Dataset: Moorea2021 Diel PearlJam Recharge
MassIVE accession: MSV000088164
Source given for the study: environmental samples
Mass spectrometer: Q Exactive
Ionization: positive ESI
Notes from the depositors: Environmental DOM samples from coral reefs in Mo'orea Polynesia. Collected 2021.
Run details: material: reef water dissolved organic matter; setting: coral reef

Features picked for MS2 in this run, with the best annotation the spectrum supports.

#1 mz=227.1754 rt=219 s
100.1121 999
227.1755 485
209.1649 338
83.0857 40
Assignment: Composition C12H23N2O2+; not identified further.
Peak formulas, by exact mass: 100.1121 C6H14N+ | 209.1649 C12H21N2O+ | 227.1755 precursor

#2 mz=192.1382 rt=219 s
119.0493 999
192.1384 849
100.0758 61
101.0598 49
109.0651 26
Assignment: Composition C12H18NO+; not identified further. Class: Benzene and substituted derivatives.
Peak formulas, by exact mass: 100.0758 C5H10NO+ | 119.0493 C8H7O+ | 192.1384 precursor

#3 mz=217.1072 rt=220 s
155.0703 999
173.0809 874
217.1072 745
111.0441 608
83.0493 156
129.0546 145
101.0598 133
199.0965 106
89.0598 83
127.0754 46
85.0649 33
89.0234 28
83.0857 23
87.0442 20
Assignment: Composition C10H17O5+; not identified further.
Peak formulas, by exact mass: 83.0493 C5H7O+ | 89.0598 C4H9O2+ | 101.0598 C5H9O2+ | 111.0441 C6H7O2+ | 127.0754 C7H11O2+ | 129.0546 C6H9O3+ | 155.0703 C8H11O3+ | 173.0809 C8H13O4+ | 199.0965 C10H15O4+ | 217.1072 precursor

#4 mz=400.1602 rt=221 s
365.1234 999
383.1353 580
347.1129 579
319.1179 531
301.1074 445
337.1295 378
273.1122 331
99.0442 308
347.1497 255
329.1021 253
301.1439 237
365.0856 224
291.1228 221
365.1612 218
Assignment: Likely formula C18H22O9 ([M+NH4]+, ion C18H26NO9+).
Peak formulas, by exact mass: 99.0442 C5H7O2+ | 273.1122 C16H17O4+ | 291.1228 C16H19O5+ | 301.1074 C17H17O5+ | 319.1179 C17H19O6+ | 329.1021 C18H17O6+ | 337.1295 C17H21O7+ | 347.1129 C18H19O7+ | 365.1234 C18H21O8+ | 383.1353 C18H23O9+

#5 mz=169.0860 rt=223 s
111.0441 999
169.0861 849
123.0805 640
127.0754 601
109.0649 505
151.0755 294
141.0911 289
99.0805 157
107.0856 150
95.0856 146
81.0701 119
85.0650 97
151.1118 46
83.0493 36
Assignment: Composition C9H13O3+; not identified further.
Ranked candidates for C9H12O3 [M+H]+: 3-methyl-2-(3-oxobutyl)-2H-furan-5-one, CC(=O)CCC1OC(=O)C=C1C: 18% | Epoxyoxophorone, CC1(C)CC(=O)C2OC2(C)C1=O: 4% | 2-(3-oxobutyl)cyclopentane-1,3-dione, CC(=O)CCC1C(=O)CCC1=O: 3% | CC(=O)CCC1=C(C)COC1=O (in silico): 3% | not listed: 72%
Peak formulas, by exact mass: 81.0701 C6H9+ | 85.0650 C5H9O+ | 95.0856 C7H11+ | 99.0805 C6H11O+ | 107.0856 C8H11+ | 109.0649 C7H9O+ | 111.0441 C6H7O2+ | 123.0805 C8H11O+ | 127.0754 C7H11O2+ | 141.0911 C8H13O2+ | 151.0755 C9H11O2+ | 169.0861 precursor

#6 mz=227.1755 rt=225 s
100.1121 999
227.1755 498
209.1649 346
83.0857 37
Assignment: Composition C12H23N2O2+; not identified further.
Peak formulas, by exact mass: 100.1121 C6H14N+ | 209.1649 C12H21N2O+ | 227.1755 precursor

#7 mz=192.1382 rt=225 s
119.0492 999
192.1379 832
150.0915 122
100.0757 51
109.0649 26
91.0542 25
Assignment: DEET, CCN(CC)C(=O)c1cccc(C)c1; C12H17NO, [M+H]+. No standard was run. Class: Benzene and substituted derivatives.
Ranked candidates for C12H17NO [M+H]+: DEET, CCN(CC)C(=O)c1cccc(C)c1: 93% | not listed: 7%
Peak formulas, by exact mass: 100.0757 C5H10NO+ (*C(=O)N(CC)CC) | 119.0492 C8H7O+ (*C(=O)c1cccc(C)c1) | 150.0915 C9H12NO+ | 192.1379 precursor

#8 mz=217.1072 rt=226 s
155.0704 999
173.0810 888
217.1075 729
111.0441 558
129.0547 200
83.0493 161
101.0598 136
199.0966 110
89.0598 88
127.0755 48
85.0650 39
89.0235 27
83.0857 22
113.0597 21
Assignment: Composition C10H17O5+; not identified further.
Peak formulas, by exact mass: 83.0493 C5H7O+ | 89.0598 C4H9O2+ | 101.0598 C5H9O2+ | 111.0441 C6H7O2+ | 127.0755 C7H11O2+ | 129.0547 C6H9O3+ | 155.0704 C8H11O3+ | 173.0810 C8H13O4+ | 199.0966 C10H15O4+ | 217.1075 precursor

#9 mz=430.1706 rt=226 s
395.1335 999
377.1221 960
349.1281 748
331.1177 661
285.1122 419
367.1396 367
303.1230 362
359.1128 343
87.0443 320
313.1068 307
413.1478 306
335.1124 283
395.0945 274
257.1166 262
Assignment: Likely formula C19H24O10 ([M+NH4]+, ion C19H28NO10+).
Peak formulas, by exact mass: 87.0443 C4H7O2+ | 257.1166 C16H17O3+ | 285.1122 C17H17O4+ | 303.1230 C17H19O5+ | 313.1068 C18H17O5+ | 331.1177 C18H19O6+ | 335.1124 C17H19O7+ | 349.1281 C18H21O7+ | 359.1128 C19H19O7+ | 367.1396 C18H23O8+ | 377.1221 C19H21O8+ | 395.1335 C19H23O9+

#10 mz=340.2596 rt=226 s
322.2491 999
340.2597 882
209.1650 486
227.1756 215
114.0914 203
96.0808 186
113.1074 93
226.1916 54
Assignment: Composition C18H34N3O3+; not identified further. Class: Lactams.
Peak formulas, by exact mass: 96.0808 C6H10N+ | 113.1074 C6H13N2+ | 114.0914 C6H12NO+ | 209.1650 C12H21N2O+ | 226.1916 C12H24N3O+ | 227.1756 C12H23N2O2+ | 322.2491 C18H32N3O2+ | 340.2597 precursor

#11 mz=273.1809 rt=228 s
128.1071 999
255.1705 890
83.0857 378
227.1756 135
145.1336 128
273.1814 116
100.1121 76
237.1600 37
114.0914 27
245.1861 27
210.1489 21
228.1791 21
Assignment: Likely formula C13H24N2O4 ([M+H]+, ion C13H25N2O4+).
Peak formulas, by exact mass: 83.0857 C6H11+ | 100.1121 C6H14N+ | 128.1071 C7H14NO+ | 145.1336 C7H17N2O+ | 227.1756 C12H23N2O2+ | 255.1705 C13H23N2O3+ | 273.1814 precursor

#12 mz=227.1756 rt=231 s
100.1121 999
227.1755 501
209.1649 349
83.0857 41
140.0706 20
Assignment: Composition C12H23N2O2+; not identified further.
Peak formulas, by exact mass: 83.0857 C6H11+ | 100.1121 C6H14N+ | 209.1649 C12H21N2O+ | 227.1755 precursor

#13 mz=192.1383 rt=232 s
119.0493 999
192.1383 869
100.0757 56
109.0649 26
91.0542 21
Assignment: Composition C12H18NO+; not identified further. Class: Benzene and substituted derivatives.
Peak formulas, by exact mass: 100.0757 C5H10NO+ | 119.0493 C8H7O+ | 192.1383 precursor

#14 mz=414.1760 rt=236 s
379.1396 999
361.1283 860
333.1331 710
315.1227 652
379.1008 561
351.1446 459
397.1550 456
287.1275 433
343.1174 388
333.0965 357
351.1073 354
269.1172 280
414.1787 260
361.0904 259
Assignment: Likely formula C19H24O9 ([M+NH4]+, ion C19H28NO9+).
Peak formulas, by exact mass: 269.1172 C17H17O3+ | 287.1275 C17H19O4+ | 315.1227 C18H19O5+ | 333.0965 C17H17O7+ | 333.1331 C18H21O6+ | 343.1174 C19H19O6+ | 351.1073 C17H19O8+ | 351.1446 C18H23O7+ | 361.1283 C19H21O7+ | 379.1396 C19H23O8+ | 414.1787 precursor

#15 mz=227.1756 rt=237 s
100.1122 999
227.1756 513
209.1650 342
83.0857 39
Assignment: Composition C12H23N2O2+; not identified further.
Peak formulas, by exact mass: 100.1122 C6H14N+ | 209.1650 C12H21N2O+ | 227.1756 precursor

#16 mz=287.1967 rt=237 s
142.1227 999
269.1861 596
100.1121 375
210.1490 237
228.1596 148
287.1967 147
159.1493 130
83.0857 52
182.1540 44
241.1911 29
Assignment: Composition C14H27N2O4+; not identified further. Class: Fatty Acyls.
Peak formulas, by exact mass: 83.0857 C6H11+ | 100.1121 C6H14N+ | 142.1227 C8H16NO+ | 159.1493 C8H19N2O+ | 182.1540 C11H20NO+ | 210.1490 C12H20NO2+ | 228.1596 C12H22NO3+ | 269.1861 C14H25N2O3+ | 287.1967 precursor

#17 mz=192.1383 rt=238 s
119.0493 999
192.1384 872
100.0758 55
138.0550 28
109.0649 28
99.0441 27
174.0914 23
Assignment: Composition C12H18NO+; not identified further. Class: Benzene and substituted derivatives.
Peak formulas, by exact mass: 100.0758 C5H10NO+ | 119.0493 C8H7O+ | 192.1384 precursor

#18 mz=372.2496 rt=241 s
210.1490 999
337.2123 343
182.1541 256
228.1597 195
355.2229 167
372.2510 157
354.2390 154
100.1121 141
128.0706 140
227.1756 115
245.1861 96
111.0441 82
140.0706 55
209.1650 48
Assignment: Composition C18H34N3O5+; not identified further. Class: Fatty Acyls.
Peak formulas, by exact mass: 100.1121 C6H14N+ | 111.0441 C6H7O2+ | 128.0706 C6H10NO2+ | 140.0706 C7H10NO2+ | 182.1541 C11H20NO+ | 209.1650 C12H21N2O+ | 210.1490 C12H20NO2+ | 227.1756 C12H23N2O2+ | 228.1597 C12H22NO3+ | 245.1861 C12H25N2O3+ | 337.2123 C18H29N2O4+ | 354.2390 C18H32N3O4+ | 355.2229 C18H31N2O5+ | 372.2510 precursor

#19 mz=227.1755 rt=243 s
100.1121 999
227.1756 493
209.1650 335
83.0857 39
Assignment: Composition C12H23N2O2+; not identified further. May be an in-source fragment.
Peak formulas, by exact mass: 100.1121 C6H14N+ | 209.1650 C12H21N2O+ | 227.1756 precursor

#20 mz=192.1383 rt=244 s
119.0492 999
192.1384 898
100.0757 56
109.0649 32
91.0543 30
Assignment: Composition C12H18NO+; not identified further. Class: Benzene and substituted derivatives.
Peak formulas, by exact mass: 100.0757 C5H10NO+ | 119.0492 C8H7O+ | 192.1384 precursor

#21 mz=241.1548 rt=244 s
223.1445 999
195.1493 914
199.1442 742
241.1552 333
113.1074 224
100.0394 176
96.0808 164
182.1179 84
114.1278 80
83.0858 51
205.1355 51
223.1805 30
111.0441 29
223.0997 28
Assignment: Composition C12H21N2O3+; not identified further.
Peak formulas, by exact mass: 83.0858 C6H11+ | 96.0808 C6H10N+ | 100.0394 C4H6NO2+ | 113.1074 C6H13N2+ | 114.1278 C7H16N+ | 182.1179 C10H16NO2+ | 195.1493 C11H19N2O+ | 199.1442 C10H19N2O2+ | 223.1445 C12H19N2O2+ | 241.1552 precursor

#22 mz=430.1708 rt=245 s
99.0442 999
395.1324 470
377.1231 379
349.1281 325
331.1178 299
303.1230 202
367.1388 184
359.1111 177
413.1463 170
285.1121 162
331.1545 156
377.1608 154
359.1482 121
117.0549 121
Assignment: Likely formula C19H24O10 ([M+NH4]+, ion C19H28NO10+).
Peak formulas, by exact mass: 99.0442 C5H7O2+ | 117.0549 C5H9O3+ | 285.1121 C17H17O4+ | 303.1230 C17H19O5+ | 331.1178 C18H19O6+ | 349.1281 C18H21O7+ | 367.1388 C18H23O8+ | 377.1231 C19H21O8+ | 413.1463 C19H25O10+

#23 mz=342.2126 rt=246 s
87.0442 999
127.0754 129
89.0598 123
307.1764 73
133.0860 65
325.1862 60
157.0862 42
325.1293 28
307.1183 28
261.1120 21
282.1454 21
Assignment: Likely formula C14H28O8 ([M+NH4]+, ion C14H32NO8+).
Ranked candidates for C14H28O8 [M+NH4]+: formylmethyl hexaethylene glycol, O=CCOCCOCCOCCOCCOCCOCCO: 21% | not listed: 79%
Peak formulas, by exact mass: 87.0442 C4H7O2+ | 89.0598 C4H9O2+ | 127.0754 C7H11O2+ | 133.0860 C6H13O3+ | 157.0862 C8H13O3+ | 307.1764 C14H27O7+ | 325.1862 C14H29O8+

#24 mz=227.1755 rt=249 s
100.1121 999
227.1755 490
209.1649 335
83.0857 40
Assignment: Composition C12H23N2O2+; not identified further.
Peak formulas, by exact mass: 100.1121 C6H14N+ | 209.1649 C12H21N2O+ | 227.1755 precursor

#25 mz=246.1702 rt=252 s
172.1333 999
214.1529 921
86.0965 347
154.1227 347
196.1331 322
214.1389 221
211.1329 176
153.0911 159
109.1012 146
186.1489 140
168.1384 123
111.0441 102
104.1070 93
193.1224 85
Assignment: Composition C12H24NO4+; not identified further.
Peak formulas, by exact mass: 86.0965 C5H12N+ | 104.1070 C5H14NO+ | 109.1012 C8H13+ | 111.0441 C6H7O2+ | 153.0911 C9H13O2+ | 154.1227 C9H16NO+ | 168.1384 C10H18NO+ | 172.1333 C9H18NO2+ | 186.1489 C10H20NO2+ | 193.1224 C12H17O2+ | 196.1331 C11H18NO2+ | 211.1329 C12H19O3+

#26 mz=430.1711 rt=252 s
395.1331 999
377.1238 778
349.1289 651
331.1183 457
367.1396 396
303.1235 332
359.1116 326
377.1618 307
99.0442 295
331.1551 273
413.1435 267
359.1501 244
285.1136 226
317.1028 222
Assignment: Likely formula C19H24O10 ([M+NH4]+, ion C19H28NO10+).
Peak formulas, by exact mass: 99.0442 C5H7O2+ | 285.1136 C17H17O4+ | 303.1235 C17H19O5+ | 317.1028 C17H17O6+ | 331.1183 C18H19O6+ | 349.1289 C18H21O7+ | 359.1116 C19H19O7+ | 367.1396 C18H23O8+ | 377.1238 C19H21O8+ | 395.1331 C19H23O9+ | 413.1435 C19H25O10+

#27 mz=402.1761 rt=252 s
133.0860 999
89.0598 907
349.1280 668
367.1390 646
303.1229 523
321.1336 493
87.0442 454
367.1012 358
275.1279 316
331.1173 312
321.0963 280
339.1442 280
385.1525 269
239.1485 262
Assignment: Likely formula C18H24O9 ([M+NH4]+, ion C18H28NO9+).
Peak formulas, by exact mass: 87.0442 C4H7O2+ | 89.0598 C4H9O2+ | 133.0860 C6H13O3+ | 239.1485 C10H23O6+ | 275.1279 C16H19O4+ | 303.1229 C17H19O5+ | 321.0963 C16H17O7+ | 321.1336 C17H21O6+ | 331.1173 C18H19O6+ | 339.1442 C17H23O7+ | 349.1280 C18H21O7+ | 367.1390 C18H23O8+

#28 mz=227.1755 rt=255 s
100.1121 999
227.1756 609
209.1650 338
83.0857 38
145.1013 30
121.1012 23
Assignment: Composition C12H23N2O2+; not identified further.
Peak formulas, by exact mass: 100.1121 C6H14N+ | 209.1650 C12H21N2O+ | 227.1756 precursor

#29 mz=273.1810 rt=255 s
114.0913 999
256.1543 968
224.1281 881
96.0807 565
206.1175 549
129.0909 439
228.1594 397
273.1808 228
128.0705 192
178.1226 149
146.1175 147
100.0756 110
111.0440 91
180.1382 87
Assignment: Likely formula C13H24N2O4 ([M+H]+, ion C13H25N2O4+). Class: Fatty Acyls.
Ranked candidates for C13H24N2O4 [M+H]+: COC(=O)CCCCCNC(=O)CCCCC(N)=O (in silico): 19% | not listed: 81%
Peak formulas, by exact mass: 96.0807 C6H10N+ | 100.0756 C5H10NO+ | 111.0440 C6H7O2+ | 114.0913 C6H12NO+ | 128.0705 C6H10NO2+ | 129.0909 C7H13O2+ | 146.1175 C7H16NO2+ | 178.1226 C11H16NO+ | 180.1382 C11H18NO+ | 206.1175 C12H16NO2+ | 224.1281 C12H18NO3+ | 228.1594 C12H22NO3+ | 256.1543 C13H22NO4+ | 273.1808 precursor

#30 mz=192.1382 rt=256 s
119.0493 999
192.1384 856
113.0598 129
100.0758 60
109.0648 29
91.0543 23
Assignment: Composition C12H18NO+; not identified further. Class: Benzene and substituted derivatives.
Peak formulas, by exact mass: 100.0758 C5H10NO+ | 119.0493 C8H7O+ | 192.1384 precursor

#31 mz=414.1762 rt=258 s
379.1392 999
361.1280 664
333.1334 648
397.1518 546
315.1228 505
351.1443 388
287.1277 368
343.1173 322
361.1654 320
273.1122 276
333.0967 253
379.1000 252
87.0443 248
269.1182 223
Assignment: Likely formula C19H24O9 ([M+NH4]+, ion C19H28NO9+).
Peak formulas, by exact mass: 87.0443 C4H7O2+ | 269.1182 C17H17O3+ | 273.1122 C16H17O4+ | 287.1277 C17H19O4+ | 315.1228 C18H19O5+ | 333.0967 C17H17O7+ | 333.1334 C18H21O6+ | 343.1173 C19H19O6+ | 351.1443 C18H23O7+ | 361.1280 C19H21O7+ | 379.1392 C19H23O8+

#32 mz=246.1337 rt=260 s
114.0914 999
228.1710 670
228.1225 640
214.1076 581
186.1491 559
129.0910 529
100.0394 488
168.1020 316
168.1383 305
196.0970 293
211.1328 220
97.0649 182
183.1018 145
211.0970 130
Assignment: Likely formula C11H19NO5 ([M+H]+, ion C11H20NO5+).
Ranked candidates for C11H19NO5 [M+H]+: 6-[(4-methoxy-4-oxobutanoyl)amino]hexanoic acid, COC(=O)CCC(=O)NCCCCCC(=O)O: 25% | COC(=O)CCCCCNC(=O)CCC(=O)O (in silico): 12% | not listed: 63%
Peak formulas, by exact mass: 97.0649 C6H9O+ | 100.0394 C4H6NO2+ | 114.0914 C6H12NO+ | 129.0910 C7H13O2+ | 168.1020 C9H14NO2+ | 168.1383 C10H18NO+ | 183.1018 C10H15O3+ | 196.0970 C10H14NO3+ | 211.0970 C11H15O4+ | 214.1076 C10H16NO4+ | 228.1225 C11H18NO4+

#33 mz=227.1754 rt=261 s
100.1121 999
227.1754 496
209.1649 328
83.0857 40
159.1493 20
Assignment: Composition C12H23N2O2+; not identified further.
Peak formulas, by exact mass: 83.0857 C6H11+ | 100.1121 C6H14N+ | 209.1649 C12H21N2O+ | 227.1754 precursor
